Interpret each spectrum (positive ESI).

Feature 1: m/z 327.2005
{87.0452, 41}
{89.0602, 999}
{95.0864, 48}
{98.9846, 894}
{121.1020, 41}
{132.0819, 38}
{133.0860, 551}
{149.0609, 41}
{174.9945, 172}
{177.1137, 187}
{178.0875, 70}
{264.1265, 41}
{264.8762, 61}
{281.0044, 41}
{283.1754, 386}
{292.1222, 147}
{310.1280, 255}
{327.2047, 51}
[M+H]+ of C14H30O8: heptaethylene glycol, OCCOCCOCCOCCOCCOCCOCCO, or an isomer much like it. Class: Organooxygen compounds. tR 0.8 min.
Peaks: 89.0602 C4H9O2+ | 95.0864 C7H11+ | 121.1020 C9H13+ | 133.0860 C6H13O3+ loss of C8H18O5 | 149.0609 C9H9O2+ loss of C5H22O6 | 283.1754 C12H27O7+ loss of C2H4O | 327.2047 precursor
Ranked candidates for C14H30O8 [M+H]+: 0.46 heptaethylene glycol, OCCOCCOCCOCCOCCOCCOCCO | 0.54 something else

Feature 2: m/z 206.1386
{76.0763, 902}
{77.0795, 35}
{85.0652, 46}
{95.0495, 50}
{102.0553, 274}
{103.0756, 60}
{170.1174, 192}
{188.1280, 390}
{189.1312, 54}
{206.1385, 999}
[M+H]+, C9H19NO4, O=C(NCCCO)C(O)C(C)(C)CO, Dexpanthenol [level 2]. (Lipids and lipid-like molecules / Fatty Acyls). tR 0.8 min.
Peaks: 76.0763 C3H10NO+ loss of C6H10O3 | 85.0652 C5H9O+ loss of C4H11NO3 | 95.0495 C6H7O+ loss of C3H13NO3 | 102.0553 C4H8NO2+ (*C(=O)NCCCO) | 103.0756 C5H11O2+ (*C(O)C(C)(C)CO) | 170.1174 C9H16NO2+ loss of 2 H2O | 188.1280 C9H18NO3+ loss of H2O | 206.1385 precursor

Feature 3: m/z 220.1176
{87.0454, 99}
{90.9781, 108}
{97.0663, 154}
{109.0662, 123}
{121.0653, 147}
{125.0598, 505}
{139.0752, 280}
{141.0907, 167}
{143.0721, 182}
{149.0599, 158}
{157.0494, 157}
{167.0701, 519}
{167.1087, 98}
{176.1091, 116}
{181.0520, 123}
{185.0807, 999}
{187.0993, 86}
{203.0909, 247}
Likely formula C9H14O5 ([M+NH4]+, ion C9H18NO5+). tR 0.9 min.
Peaks: 121.0653 C8H9O+ loss of CH9NO4 | 125.0598 C7H9O2+ loss of C2H9NO3 | 139.0752 C8H11O2+ loss of CH7NO3 | 141.0907 C8H13O2+ loss of CH5NO3 | 149.0599 C9H9O2+ loss of H9NO3 | 157.0494 C7H9O4+ loss of C2H9NO | 167.0701 C9H11O3+ loss of 2 H2O + NH3 | 185.0807 C9H13O4+ loss of H2O + NH3 | 203.0909 C9H15O5+ loss of NH3
Ranked candidates for C9H14O5 [M+NH4]+: 0.04 3-hydroxy-4-(6-oxooxan-2-yl)butanoic acid, O=C(O)CC(O)CC1CCCC(=O)O1 | 0.04 4-oxononanedioic acid, O=C(O)CCCCC(=O)CCC(=O)O | 0.03 O=C(O)CCC1CCC(CC(=O)O)O1 (in silico) | 0.89 something else

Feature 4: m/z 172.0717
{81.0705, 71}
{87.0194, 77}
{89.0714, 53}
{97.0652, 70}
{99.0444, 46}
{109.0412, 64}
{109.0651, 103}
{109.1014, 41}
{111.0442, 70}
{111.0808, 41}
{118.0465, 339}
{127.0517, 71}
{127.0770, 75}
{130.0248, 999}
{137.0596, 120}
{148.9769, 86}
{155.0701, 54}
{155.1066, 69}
Likely formula C6H9N3O3 ([M+H]+, ion C6H10N3O3+). tR 1.0 min.
Peaks: 87.0194 C2H3N2O2+ loss of C4H7NO | 89.0714 C3H9N2O+ loss of C3HNO2 | 99.0444 C5H7O2+ loss of CH3N3O | 130.0248 C3H4N3O3+ loss of C3H6

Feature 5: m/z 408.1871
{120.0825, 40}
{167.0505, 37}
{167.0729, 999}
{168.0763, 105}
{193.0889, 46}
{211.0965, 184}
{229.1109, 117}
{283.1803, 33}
The ion is C17H30NO10+. tR 1.2 min.
Peaks: 167.0729 C12H9N+• | 211.0965 C11H15O4+ loss of C6H15NO6 | 229.1109 C14H15NO2+•

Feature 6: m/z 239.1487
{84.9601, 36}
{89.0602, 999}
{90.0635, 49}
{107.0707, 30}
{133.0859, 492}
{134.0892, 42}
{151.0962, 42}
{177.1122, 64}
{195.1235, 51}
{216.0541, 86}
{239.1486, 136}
The ion is C10H23O6+. Class: Organooxygen compounds. May be an in-source fragment. tR 1.2 min.
Peaks: 89.0602 C4H9O2+ loss of C6H14O4 | 133.0859 C6H13O3+ loss of C4H10O3 | 151.0962 C6H15O4+ loss of C4H8O2 | 177.1122 C8H17O4+ loss of C2H6O2 | 195.1235 C8H19O5+ loss of C2H4O | 239.1486 precursor

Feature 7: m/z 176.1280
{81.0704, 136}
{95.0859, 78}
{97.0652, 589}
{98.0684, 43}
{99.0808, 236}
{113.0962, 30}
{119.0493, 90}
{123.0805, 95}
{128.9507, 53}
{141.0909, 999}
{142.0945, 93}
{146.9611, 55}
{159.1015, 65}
Likely formula C8H14O3 ([M+NH4]+, ion C8H18NO3+). tR 1.4 min.
Peaks: 81.0704 C6H9+ loss of C2H9NO3 | 95.0859 C7H11+ loss of CH7NO3 | 97.0652 C6H9O+ loss of C2H9NO2 | 99.0808 C6H11O+ loss of C2H7NO2 | 123.0805 C8H11O+ loss of 2 H2O + NH3 | 141.0909 C8H13O2+ loss of H2O + NH3 | 159.1015 C8H15O3+ loss of NH3
Ranked candidates for C8H14O3 [M+NH4]+: 0.05 5-ethyl-5-[(1R)-1-hydroxyethyl]oxolan-2-one, CCC1(C(C)O)CCC(=O)O1 | 0.05 4-ethyl-5-oxohexanoic acid, CCC(CCC(=O)O)C(C)=O | 0.04 6-(1-hydroxyethyl)-5-methyloxan-2-one, CC(O)C1OC(=O)CCC1C | 0.86 something else

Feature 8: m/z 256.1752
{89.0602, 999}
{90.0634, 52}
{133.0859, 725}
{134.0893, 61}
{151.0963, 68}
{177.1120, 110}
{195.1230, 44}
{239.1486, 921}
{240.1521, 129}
Best structure, with high confidence: pentaethylene glycol, OCCOCCOCCOCCOCCO (C10H22O6, [M+NH4]+). Class: Organooxygen compounds. tR 1.4 min.
Peaks: 89.0602 C4H9O2+ (*CCOCCO) | 133.0859 C6H13O3+ (*CCOCCOCCO) | 151.0963 C6H15O4+ (*OCCOCCOCCO) | 177.1120 C8H17O4+ (*CCOCCOCCOCCO) | 195.1230 C8H19O5+ (*OCCOCCOCCOCCO) | 239.1486 C10H23O6+ loss of NH3
Ranked candidates for C10H22O6 [M+NH4]+: 0.91 pentaethylene glycol, OCCOCCOCCOCCOCCO | 0.09 something else

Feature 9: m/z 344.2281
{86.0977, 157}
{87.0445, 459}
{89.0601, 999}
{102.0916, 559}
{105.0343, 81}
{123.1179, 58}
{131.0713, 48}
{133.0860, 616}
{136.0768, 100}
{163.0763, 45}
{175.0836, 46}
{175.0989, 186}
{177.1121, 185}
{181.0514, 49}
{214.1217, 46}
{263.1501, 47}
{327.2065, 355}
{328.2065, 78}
The ion is C14H34NO8+. Class: Organooxygen compounds. tR 1.5 min.
Peaks: 87.0445 C4H7O2+ | 89.0601 C4H9O2+ | 105.0343 C7H5O+ | 123.1179 C9H15+ | 131.0713 C6H11O3+ | 133.0860 C6H13O3+ | 163.0763 C10H11O2+ loss of C4H23NO6 | 175.0989 C11H13NO+• | 177.1121 C8H17O4+ loss of C6H17NO4 | 263.1501 C12H23O6+ loss of C2H11NO2

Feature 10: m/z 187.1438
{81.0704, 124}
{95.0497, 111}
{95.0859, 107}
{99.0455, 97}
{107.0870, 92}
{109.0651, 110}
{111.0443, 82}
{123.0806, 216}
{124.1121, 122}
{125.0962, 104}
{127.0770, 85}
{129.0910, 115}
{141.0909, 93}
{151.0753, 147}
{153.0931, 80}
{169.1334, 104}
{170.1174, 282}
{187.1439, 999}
The ion is C9H19N2O2+. tR 1.5 min.
Peaks: 81.0704 C6H9+ loss of C3H10N2O2 | 95.0497 C6H7O+ loss of C3H12N2O | 95.0859 C7H11+ loss of C2H8N2O2 | 109.0651 C7H9O+ loss of C2H10N2O | 123.0806 C8H11O+ loss of CH8N2O | 124.1121 C8H14N+ loss of CH5NO2 | 125.0962 C8H13O+ loss of CH6N2O | 129.0910 C7H13O2+ loss of C2H6N2 | 141.0909 C8H13O2+ loss of CH6N2 | 169.1334 C9H17N2O+ loss of H2O | 170.1174 C9H16NO2+ loss of NH3 | 187.1439 precursor

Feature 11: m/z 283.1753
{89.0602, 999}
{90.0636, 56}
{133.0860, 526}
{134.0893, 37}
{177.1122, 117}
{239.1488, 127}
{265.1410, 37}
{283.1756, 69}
[M+H]+ of Hexaethylene glycol (C12H26O7); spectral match. OCCOCCOCCOCCOCCOCCO. Compound class: Organic oxygen compounds / Organooxygen compounds. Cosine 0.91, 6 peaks. tR 1.6 min.
Peaks: 89.0602 C4H9O2+ (*CCOCCO) | 133.0860 C6H13O3+ (*CCOCCOCCO) | 177.1122 C8H17O4+ (*CCOCCOCCOCCO) | 239.1488 C10H23O6+ loss of C2H4O | 283.1756 precursor

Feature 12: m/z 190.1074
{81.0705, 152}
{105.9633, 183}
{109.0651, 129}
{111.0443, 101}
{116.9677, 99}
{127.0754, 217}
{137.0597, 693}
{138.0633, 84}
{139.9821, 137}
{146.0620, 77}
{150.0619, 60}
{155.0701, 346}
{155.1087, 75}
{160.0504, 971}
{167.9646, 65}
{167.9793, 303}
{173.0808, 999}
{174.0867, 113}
Likely formula C8H12O4 ([M+NH4]+, ion C8H16NO4+). tR 1.6 min.
Peaks: 81.0705 C6H9+ loss of C2H7NO4 | 109.0651 C7H9O+ loss of CH7NO3 | 111.0443 C6H7O2+ loss of C2H9NO2 | 127.0754 C7H11O2+ loss of CH5NO2 | 137.0597 C8H9O2+ loss of 2 H2O + NH3 | 155.0701 C8H11O3+ loss of H2O + NH3 | 173.0808 C8H13O4+ loss of NH3

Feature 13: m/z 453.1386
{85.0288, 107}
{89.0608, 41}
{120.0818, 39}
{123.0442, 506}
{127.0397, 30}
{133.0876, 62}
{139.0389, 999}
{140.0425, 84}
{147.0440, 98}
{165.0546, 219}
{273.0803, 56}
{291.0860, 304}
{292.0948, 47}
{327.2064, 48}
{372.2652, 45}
Likely formula C21H24O11 ([M+H]+, ion C21H25O11+). Class: Flavonoids. tR 1.6 min.
Peaks: 85.0288 C4H5O2+ | 89.0608 C4H9O2+ | 123.0442 C7H7O2+ | 139.0389 C7H7O3+ | 147.0440 C9H7O2+ | 165.0546 C9H9O3+ | 291.0860 C15H15O6+ loss of C6H10O5
Ranked candidates for C21H24O11 [M+H]+: 0.50 Catechin 7-O-glucopyranoside, OCC1OC(Oc2cc(O)c3c(c2)OC(c2ccc(O)c(O)c2)C(O)C3)C(O)C(O)C1O | 0.17 Catechin-5-O-glucoside, OCC1OC(Oc2cc(O)cc3c2CC(O)C(c2ccc(O)c(O)c2)O3)C(O)C(O)C1O | 0.07 Catechin 4'-O-glucopyranoside, OCC1OC(Oc2ccc(C3Oc4cc(O)cc(O)c4CC3O)cc2O)C(O)C(O)C1O | 0.05 Catechin 3'-glucoside, OCC1OC(Oc2cc(C3Oc4cc(O)cc(O)c4CC3O)ccc2O)C(O)C(O)C1O | 0.21 something else

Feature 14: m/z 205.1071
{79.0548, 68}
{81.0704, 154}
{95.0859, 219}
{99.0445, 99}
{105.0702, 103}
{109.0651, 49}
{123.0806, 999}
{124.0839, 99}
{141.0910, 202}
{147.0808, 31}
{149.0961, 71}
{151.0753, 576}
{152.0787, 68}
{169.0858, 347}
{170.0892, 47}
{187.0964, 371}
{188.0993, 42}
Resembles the [M+H]+ spectrum of Hydroxysebacic acid (O=C(O)CCCCCCC(O)CC(=O)O, m/z 219.1227); the precursor differs by -CH2. Likely C9H16O5, observed as [M+H]+. The formula is firmer than the structure. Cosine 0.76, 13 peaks. tR 1.7 min.
Peaks: 79.0548 C6H7+ loss of C3H10O5 | 81.0704 C6H9+ loss of C3H8O5 | 95.0859 C7H11+ loss of C2H6O5 | 99.0445 C5H7O2+ loss of C4H10O3 | 105.0702 C8H9+ loss of CH8O5 | 109.0651 C7H9O+ loss of C2H8O4 | 123.0806 C8H11O+ loss of CH6O4 | 141.0910 C8H13O2+ loss of CH2O2 + H2O | 151.0753 C9H11O2+ loss of 3 H2O | 169.0858 C9H13O3+ loss of 2 H2O | 187.0964 C9H15O4+ loss of H2O

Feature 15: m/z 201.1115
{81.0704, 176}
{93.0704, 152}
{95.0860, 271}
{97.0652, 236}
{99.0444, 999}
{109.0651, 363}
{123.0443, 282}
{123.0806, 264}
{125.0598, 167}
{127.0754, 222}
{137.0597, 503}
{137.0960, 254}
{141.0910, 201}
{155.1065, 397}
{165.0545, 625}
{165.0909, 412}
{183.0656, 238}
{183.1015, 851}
The ion is C10H17O4+. tR 1.7 min.
Peaks: 81.0704 C6H9+ loss of C4H8O4 | 93.0704 C7H9+ loss of C3H8O4 | 95.0860 C7H11+ loss of C3H6O4 | 97.0652 C6H9O+ loss of C4H8O3 | 99.0444 C5H7O2+ loss of C5H10O2 | 109.0651 C7H9O+ loss of C3H8O3 | 123.0443 C7H7O2+ loss of C3H10O2 | 123.0806 C8H11O+ loss of C2H6O3 | 125.0598 C7H9O2+ loss of C3H8O2 | 127.0754 C7H11O2+ loss of C3H6O2 | 137.0597 C8H9O2+ loss of C2H8O2 | 137.0960 C9H13O+ loss of CH2O2 + H2O | 141.0910 C8H13O2+ loss of C2H4O2 | 155.1065 C9H15O2+ loss of CH2O2 | 165.0909 C10H13O2+ loss of 2 H2O | 183.1015 C10H15O3+ loss of H2O

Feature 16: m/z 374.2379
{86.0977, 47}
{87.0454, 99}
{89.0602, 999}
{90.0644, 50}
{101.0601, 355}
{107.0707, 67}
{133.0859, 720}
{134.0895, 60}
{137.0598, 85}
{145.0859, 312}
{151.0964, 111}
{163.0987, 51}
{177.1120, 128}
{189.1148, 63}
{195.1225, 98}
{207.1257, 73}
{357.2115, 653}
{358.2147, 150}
Likely formula C15H32O9 ([M+NH4]+, ion C15H36NO9+). Class: Glycerolipids. tR 1.8 min.
Peaks: 89.0602 C4H9O2+ | 101.0601 C5H9O2+ | 107.0707 C4H11O3+ | 133.0859 C6H13O3+ | 137.0598 C8H9O2+ | 145.0859 C7H13O3+ | 151.0964 C6H15O4+ | 177.1120 C8H17O4+ loss of C7H19NO5 | 195.1225 C8H19O5+ loss of C7H17NO4 | 357.2115 C15H33O9+ loss of NH3
Ranked candidates for C15H32O9 [M+NH4]+: 0.10 1,3-bis[2-[2-(2-hydroxyethoxy)ethoxy]ethoxy]propan-2-ol, OCCOCCOCCOCC(O)COCCOCCOCCO | 0.05 OCCOCCOCCOCCOCC(O)COCCOCCO (in silico) | 0.85 something else

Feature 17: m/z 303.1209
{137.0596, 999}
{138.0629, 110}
Likely formula C17H18O5 ([M+H]+, ion C17H19O5+). tR 1.8 min.
Peaks: 137.0596 C8H9O2+ loss of C9H10O3

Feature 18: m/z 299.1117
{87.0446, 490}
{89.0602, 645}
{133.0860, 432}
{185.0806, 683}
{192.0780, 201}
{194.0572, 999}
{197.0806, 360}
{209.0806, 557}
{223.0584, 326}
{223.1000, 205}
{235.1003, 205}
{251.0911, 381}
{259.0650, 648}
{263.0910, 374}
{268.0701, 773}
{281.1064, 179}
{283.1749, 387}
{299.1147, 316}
The ion is C14H19O7+. tR 1.9 min.
Peaks: 87.0446 C4H7O2+ | 89.0602 C4H9O2+ | 133.0860 C6H13O3+ loss of C8H6O4 | 185.0806 C9H13O4+ loss of C5H6O3 | 192.0780 C11H12O3+• | 194.0572 C10H10O4+• | 197.0806 C10H13O4+ loss of C4H6O3 | 209.0806 C11H13O4+ loss of C3H6O3 | 251.0911 C13H15O5+ loss of CH4O2 | 263.0910 C14H15O5+ loss of 2 H2O | 299.1147 precursor
Ranked candidates for C14H20O8 [M+H-H2O]+: 0.08 COc1cc(OC2OC(CO)C(O)C2O)cc(OC)c1OC (in silico) | 0.04 COc1cc(OC2OCC(O)C(O)C2O)cc(OC)c1OC (in silico) | 0.88 something else

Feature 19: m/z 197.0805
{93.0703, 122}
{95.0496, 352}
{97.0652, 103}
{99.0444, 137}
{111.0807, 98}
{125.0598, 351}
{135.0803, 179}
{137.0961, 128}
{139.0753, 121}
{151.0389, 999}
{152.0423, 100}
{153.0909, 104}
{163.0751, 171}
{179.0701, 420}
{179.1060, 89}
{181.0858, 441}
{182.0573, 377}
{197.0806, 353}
The ion is C10H13O4+. tR 1.9 min.
Peaks: 93.0703 C7H9+ loss of C3H4O4 | 95.0496 C6H7O+ loss of C4H6O3 | 97.0652 C6H9O+ loss of C4H4O3 | 99.0444 C5H7O2+ loss of C5H6O2 | 111.0807 C7H11O+ loss of C3H2O3 | 125.0598 C7H9O2+ loss of C3H4O2 | 135.0803 C9H11O+ loss of CH2O3 | 139.0753 C8H11O2+ loss of C2H2O2 | 151.0389 C8H7O3+ loss of C2H6O | 153.0909 C9H13O2+ loss of CO2 | 179.0701 C10H11O3+ loss of H2O | 182.0573 C9H10O4+• | 197.0806 precursor

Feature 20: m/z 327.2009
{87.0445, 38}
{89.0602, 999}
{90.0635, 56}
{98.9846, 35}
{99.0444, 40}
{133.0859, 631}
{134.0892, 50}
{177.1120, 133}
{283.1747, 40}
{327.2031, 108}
The ion is C14H31O8+. Class: Organooxygen compounds. tR 2.0 min.
Peaks: 89.0602 C4H9O2+ | 99.0444 C5H7O2+ | 133.0859 C6H13O3+ loss of C8H18O5 | 177.1120 C8H17O4+ loss of C6H14O4 | 327.2031 precursor

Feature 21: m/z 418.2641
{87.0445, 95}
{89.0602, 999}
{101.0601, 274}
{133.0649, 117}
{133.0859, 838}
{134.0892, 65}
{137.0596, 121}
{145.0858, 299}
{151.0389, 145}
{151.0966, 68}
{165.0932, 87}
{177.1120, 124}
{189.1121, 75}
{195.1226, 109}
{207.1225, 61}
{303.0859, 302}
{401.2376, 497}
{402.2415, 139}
Likely formula C17H36O10 ([M+NH4]+, ion C17H40NO10+). Class: Glycerolipids. tR 2.0 min.
Peaks: 87.0445 C4H7O2+ | 89.0602 C4H9O2+ | 101.0601 C5H9O2+ | 133.0649 C9H9O+ | 133.0859 C6H13O3+ | 137.0596 C8H9O2+ | 145.0858 C7H13O3+ | 151.0389 C8H7O3+ | 151.0966 C6H15O4+ | 177.1120 C8H17O4+ | 189.1121 C9H17O4+ | 195.1226 C8H19O5+ | 207.1225 C9H19O5+ | 401.2376 C17H37O10+ loss of NH3
Ranked candidates for C17H36O10 [M+NH4]+: 0.08 OCCOCCOCCOCCOCCOCC(O)COCCOCCO (in silico) | 0.07 OCCOCCOCCOCCOCC(O)COCCOCCOCCO (in silico) | 0.85 something else

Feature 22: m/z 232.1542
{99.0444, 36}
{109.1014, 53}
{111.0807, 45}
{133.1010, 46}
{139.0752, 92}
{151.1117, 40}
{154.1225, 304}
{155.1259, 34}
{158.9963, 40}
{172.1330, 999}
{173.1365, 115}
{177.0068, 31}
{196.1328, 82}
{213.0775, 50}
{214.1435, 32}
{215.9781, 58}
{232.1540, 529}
The ion is C11H22NO4+. tR 2.0 min.
Peaks: 109.1014 C8H13+ loss of C3H9NO4 | 111.0807 C7H11O+ loss of C4H11NO3 | 133.1010 C10H13+ loss of CH9NO4 | 139.0752 C8H11O2+ loss of C3H11NO2 | 151.1117 C10H15O+ loss of CH7NO3 | 154.1225 C9H16NO+ loss of C2H6O3 | 172.1330 C9H18NO2+ loss of C2H4O2 | 196.1328 C11H18NO2+ loss of 2 H2O | 232.1540 precursor

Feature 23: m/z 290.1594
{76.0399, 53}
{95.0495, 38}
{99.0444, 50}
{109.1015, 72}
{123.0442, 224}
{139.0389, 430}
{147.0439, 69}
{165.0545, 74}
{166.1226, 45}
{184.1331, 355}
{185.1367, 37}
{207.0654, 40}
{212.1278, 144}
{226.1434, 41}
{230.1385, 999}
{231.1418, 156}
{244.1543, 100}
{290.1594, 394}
Likely formula C13H23NO6 ([M+H]+, ion C13H24NO6+). Class: Carboxylic acids and derivatives. tR 2.0 min.
Peaks: 76.0399 C2H6NO2+ | 99.0444 C5H7O2+ loss of C8H17NO4 | 109.1015 C8H13+ loss of C5H11NO6 | 123.0442 C7H7O2+ loss of C6H17NO4 | 139.0389 C7H7O3+ loss of C6H17NO3 | 147.0439 C9H7O2+ loss of C4H17NO4 | 166.1226 C10H16NO+ loss of C3H8O5 | 184.1331 C10H18NO2+ loss of C3H6O4 | 212.1278 C11H18NO3+ loss of C2H6O3 | 226.1434 C12H20NO3+ loss of CH2O2 + H2O | 230.1385 C11H20NO4+ loss of C2H4O2 | 244.1543 C12H22NO4+ loss of CH2O2 | 290.1594 precursor

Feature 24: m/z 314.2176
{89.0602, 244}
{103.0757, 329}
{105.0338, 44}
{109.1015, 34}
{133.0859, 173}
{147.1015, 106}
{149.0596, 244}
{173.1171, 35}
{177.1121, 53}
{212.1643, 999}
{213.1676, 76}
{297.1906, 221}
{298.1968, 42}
The ion is C13H32NO7+. tR 2.1 min.
Peaks: 89.0602 C4H9O2+ | 103.0757 C5H11O2+ | 105.0338 C7H5O+ | 133.0859 C6H13O3+ loss of C7H19NO4 | 147.1015 C7H15O3+ loss of C6H17NO4 | 149.0596 C9H9O2+ loss of C4H23NO5 | 212.1643 C12H22NO2+ loss of CH10O5 | 297.1906 C13H29O7+ loss of NH3

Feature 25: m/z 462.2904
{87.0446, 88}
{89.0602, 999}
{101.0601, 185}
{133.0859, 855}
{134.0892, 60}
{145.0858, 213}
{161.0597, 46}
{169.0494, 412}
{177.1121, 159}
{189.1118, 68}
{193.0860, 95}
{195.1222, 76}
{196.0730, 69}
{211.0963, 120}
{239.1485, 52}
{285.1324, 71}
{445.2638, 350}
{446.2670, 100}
Likely formula C19H40O11 ([M+NH4]+, ion C19H44NO11+). Class: Glycerolipids. tR 2.1 min.
Peaks: 87.0446 C4H7O2+ | 89.0602 C4H9O2+ | 101.0601 C5H9O2+ | 133.0859 C6H13O3+ | 145.0858 C7H13O3+ | 161.0597 C10H9O2+ | 169.0494 C8H9O4+ | 177.1121 C8H17O4+ | 189.1118 C9H17O4+ | 193.0860 C11H13O3+ | 195.1222 C8H19O5+ | 211.0963 C11H15O4+ | 239.1485 C10H23O6+ | 445.2638 C19H41O11+ loss of NH3

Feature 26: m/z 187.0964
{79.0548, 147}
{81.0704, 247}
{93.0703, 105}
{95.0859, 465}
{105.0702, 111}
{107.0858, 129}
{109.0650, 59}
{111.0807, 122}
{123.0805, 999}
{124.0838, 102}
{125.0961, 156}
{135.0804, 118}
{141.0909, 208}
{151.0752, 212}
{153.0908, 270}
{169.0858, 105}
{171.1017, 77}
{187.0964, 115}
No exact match. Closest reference: Azelaic acid, O=C(O)CCCCCCCC(=O)O ([M+H]+ 189.1121), shifted by -2.0157 (-H2). Formula C9H14O4, [M+H]+. The formula is firmer than the structure. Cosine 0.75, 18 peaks. tR 2.1 min.
Peaks: 79.0548 C6H7+ loss of C3H8O4 | 81.0704 C6H9+ loss of C3H6O4 | 93.0703 C7H9+ loss of C2H6O4 | 95.0859 C7H11+ loss of C2H4O4 | 105.0702 C8H9+ loss of CH6O4 | 107.0858 C8H11+ loss of CH4O4 | 109.0650 C7H9O+ loss of C2H6O3 | 111.0807 C7H11O+ loss of C2H4O3 | 123.0805 C8H11O+ loss of CH2O2 + H2O | 125.0961 C8H13O+ loss of CH2O3 | 141.0909 C8H13O2+ loss of CH2O2 | 151.0752 C9H11O2+ loss of 2 H2O | 169.0858 C9H13O3+ loss of H2O | 187.0964 precursor

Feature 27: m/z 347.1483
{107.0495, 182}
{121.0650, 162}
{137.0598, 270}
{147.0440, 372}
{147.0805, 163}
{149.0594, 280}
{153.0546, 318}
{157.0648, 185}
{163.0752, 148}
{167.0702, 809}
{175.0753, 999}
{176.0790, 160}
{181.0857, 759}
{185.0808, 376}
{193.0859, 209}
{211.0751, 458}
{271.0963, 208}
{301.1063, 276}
The ion is C19H23O6+. tR 2.1 min.
Peaks: 107.0495 C7H7O+ | 121.0650 C8H9O+ | 137.0598 C8H9O2+ | 147.0440 C9H7O2+ | 147.0805 C10H11O+ | 149.0594 C9H9O2+ loss of C10H14O4 | 153.0546 C8H9O3+ loss of C11H14O3 | 157.0648 C11H9O+ loss of C8H14O5 | 163.0752 C10H11O2+ loss of C9H12O4 | 167.0702 C9H11O3+ loss of C10H12O3 | 175.0753 C11H11O2+ loss of C8H12O4 | 181.0857 C10H13O3+ loss of C9H10O3 | 185.0808 C9H13O4+ loss of C10H10O2 | 193.0859 C11H13O3+ loss of C8H10O3 | 211.0751 C14H11O2+ loss of C5H12O4 | 271.0963 C16H15O4+ loss of C3H8O2

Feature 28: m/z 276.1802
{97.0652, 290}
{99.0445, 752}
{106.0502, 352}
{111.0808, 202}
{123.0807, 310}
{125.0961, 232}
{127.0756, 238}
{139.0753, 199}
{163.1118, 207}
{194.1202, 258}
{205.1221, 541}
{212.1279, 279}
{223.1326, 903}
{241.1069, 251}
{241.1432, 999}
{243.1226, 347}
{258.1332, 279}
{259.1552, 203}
The ion is C13H26NO5+. tR 2.2 min.
Peaks: 97.0652 C6H9O+ loss of C7H17NO4 | 99.0445 C5H7O2+ loss of C8H19NO3 | 111.0808 C7H11O+ loss of C6H15NO4 | 123.0807 C8H11O+ loss of C5H15NO4 | 125.0961 C8H13O+ loss of C5H13NO4 | 127.0756 C7H11O2+ loss of C6H15NO3 | 139.0753 C8H11O2+ loss of C5H15NO3 | 163.1118 C11H15O+ loss of C2H11NO4 | 205.1221 C13H17O2+ loss of H9NO3 | 212.1279 C11H18NO3+ loss of C2H8O2 | 223.1326 C13H19O3+ loss of 2 H2O + NH3 | 241.1432 C13H21O4+ loss of H2O + NH3 | 259.1552 C13H23O5+ loss of NH3

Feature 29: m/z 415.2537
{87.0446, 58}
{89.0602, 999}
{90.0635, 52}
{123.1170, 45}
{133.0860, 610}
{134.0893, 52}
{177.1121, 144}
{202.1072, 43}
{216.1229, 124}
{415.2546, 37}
Level 3: C18H38O10 | [M+H]+ | Nonaethylene glycol or isomer | C(COCCOCCOCCOCCOCCOCCO)OCCOCCO. Class: Organic oxygen compounds > Organooxygen compounds. tR 2.2 min.
Peaks: 87.0446 C4H7O2+ | 89.0602 C4H9O2+ | 133.0860 C6H13O3+ | 177.1121 C8H17O4+ | 415.2546 precursor

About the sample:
Source given for the study: Bike
Mass spectrometer: Q Exactive
Preparation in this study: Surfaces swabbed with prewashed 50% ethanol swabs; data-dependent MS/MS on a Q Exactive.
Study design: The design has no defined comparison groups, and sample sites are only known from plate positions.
Setting: bike and helmet surfaces
Material: swab of bike, helmet or lock surface
Extract: 50% ethanol swab
Study: Wide MS Course Human Habitat Group 1
